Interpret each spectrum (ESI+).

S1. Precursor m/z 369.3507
95.085:4[C7H11+] 109.101:6[C8H13+] 123.117:4[C9H15+] 135.117:11[C10H15+] 147.117:13[C11H15+] 149.132:7[C11H17+] 161.132:15[C12H17+] 163.148:4[C12H19+] 175.148:8[C13H19+] 189.164:4[C14H21+] 203.179:5[C15H23+] 215.179:6[C16H23+] 233.226:4[C17H29+] 243.211:5[C18H27+] 257.226:5[C19H29+] 259.242:5[C19H31+] 287.274:4[C21H35+ (C6H10 lost)] 369.351:100[C27H45+ (precursor)]
-> Composition C27H45+; not identified further. Class: Steroids and steroid derivatives. Observed at 1806 s.

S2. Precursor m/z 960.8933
263.230:2 575.480:67 577.487:4 603.507:84 605.648:2 631.564:3 659.601:38 661.639:100 663.629:95[C43H83O4+] 687.622:68 689.640:11 925.824:6 943.807:40
-> Level 3: TG 58:2 | C61H114O6 | [M+NH4]+. Only the total of carbons and double bonds is known. Observed at 1809 s.

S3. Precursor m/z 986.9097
93.070:6[C7H9+] 95.085:30[C7H11+] 97.101:10[C7H13+] 109.101:23[C8H13+] 111.116:6[C8H15+] 121.101:11[C9H13+] 123.117:15[C9H15+] 135.116:11[C10H15+] 137.133:5 149.132:5[C11H17+] 163.149:5[C12H19+] 263.237:13[C18H31O+] 265.253:17[C18H33O+] 339.290:5[C21H39O3+] 479.473:5 601.519:85[C39H69O4+] 687.629:100[C45H83O4+] 689.644:89[C45H85O4+]
-> [M+NH4]+ of TG 60:3, C63H116O6 (rule-based lipid annotation). Only the total of carbons and double bonds is known. Observed at 1812 s.

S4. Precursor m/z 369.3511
95.085:5[C7H11+] 109.101:6[C8H13+] 135.117:10[C10H15+] 147.117:12[C11H15+] 149.133:6[C11H17+] 161.133:15[C12H17+] 163.148:4[C12H19+] 175.148:7[C13H19+] 189.164:5[C14H21+] 203.179:5[C15H23+] 215.180:5[C16H23+] 233.226:4[C17H29+] 243.211:6[C18H27+] 257.227:5[C19H29+] 259.242:5[C19H31+] 273.258:4[C20H33+ (C7H12 lost)] 287.273:5[C21H35+ (C6H10 lost)] 369.351:100[C27H45+ (precursor)]
-> Composition C27H45+; not identified further. Class: Steroids and steroid derivatives. Observed at 1815 s.

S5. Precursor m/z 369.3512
95.085:4[C7H11+] 109.101:6[C8H13+] 123.117:3[C9H15+] 135.117:10[C10H15+] 147.117:12[C11H15+] 149.133:7[C11H17+] 161.133:14[C12H17+] 163.148:4[C12H19+] 175.148:7[C13H19+] 189.164:5[C14H21+] 203.179:4[C15H23+] 215.180:6[C16H23+] 233.226:4[C17H29+] 243.211:6[C18H27+] 257.226:5[C19H29+] 259.242:6[C19H31+] 287.274:4[C21H35+ (C6H10 lost)] 369.351:100[C27H45+ (precursor)]
-> Composition C27H45+; not identified further. Class: Steroids and steroid derivatives. Observed at 1824 s.

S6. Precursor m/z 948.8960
95.085:24[C7H11+] 97.101:13[C7H13+] 109.101:20[C8H13+] 111.117:10[C8H15+] 123.117:12[C9H15+] 135.117:10[C10H15+] 239.237:9[C16H31O+] 265.253:17[C18H33O+] 549.488:13[C35H65O4+] 563.503:12[C36H67O4+] 577.519:78[C37H69O4+] 591.536:9[C38H71O4+] 605.550:18[C39H73O4+] 647.596:20[C42H79O4+] 649.613:100[C42H81O4+] 661.610:10[C43H81O4+] 675.628:89[C44H83O4+] 677.644:19[C44H85O4+]
-> [M+NH4]+ of TG 57:1, C60H114O6 (rule-based lipid annotation). Sum composition; the individual chains are not resolved. Observed at 1829 s.

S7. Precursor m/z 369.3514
95.085:5[C7H11+] 109.101:5[C8H13+] 123.117:3[C9H15+] 135.117:10[C10H15+] 147.117:13[C11H15+] 149.133:5[C11H17+] 161.133:14[C12H17+] 163.148:4[C12H19+] 175.148:7[C13H19+] 189.164:5[C14H21+] 203.179:4[C15H23+] 215.180:5[C16H23+] 233.226:4[C17H29+] 243.211:6[C18H27+] 257.227:5[C19H29+] 259.242:5[C19H31+] 287.274:4[C21H35+ (C6H10 lost)] 369.352:100[C27H45+ (precursor)]
-> Composition C27H45+; not identified further. Class: Steroids and steroid derivatives. Observed at 1835 s.

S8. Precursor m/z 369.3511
95.085:4[C7H11+] 109.101:6[C8H13+] 123.117:4[C9H15+] 135.117:10[C10H15+] 147.117:12[C11H15+] 149.133:6[C11H17+] 161.133:15[C12H17+] 163.148:4[C12H19+] 175.148:6[C13H19+] 189.164:5[C14H21+] 203.180:5[C15H23+] 215.179:4[C16H23+] 233.227:5[C17H29+] 243.211:6[C18H27+] 257.227:5[C19H29+] 259.242:5[C19H31+] 287.274:4[C21H35+ (C6H10 lost)] 369.351:100[C27H45+ (precursor)]
-> Composition C27H45+; not identified further. Class: Steroids and steroid derivatives. Observed at 1844 s.

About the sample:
MS platform: LTQ Velos ETD
Run type: pooled QC
Method: LC-MS/MS lipidomics, positive mode
Title: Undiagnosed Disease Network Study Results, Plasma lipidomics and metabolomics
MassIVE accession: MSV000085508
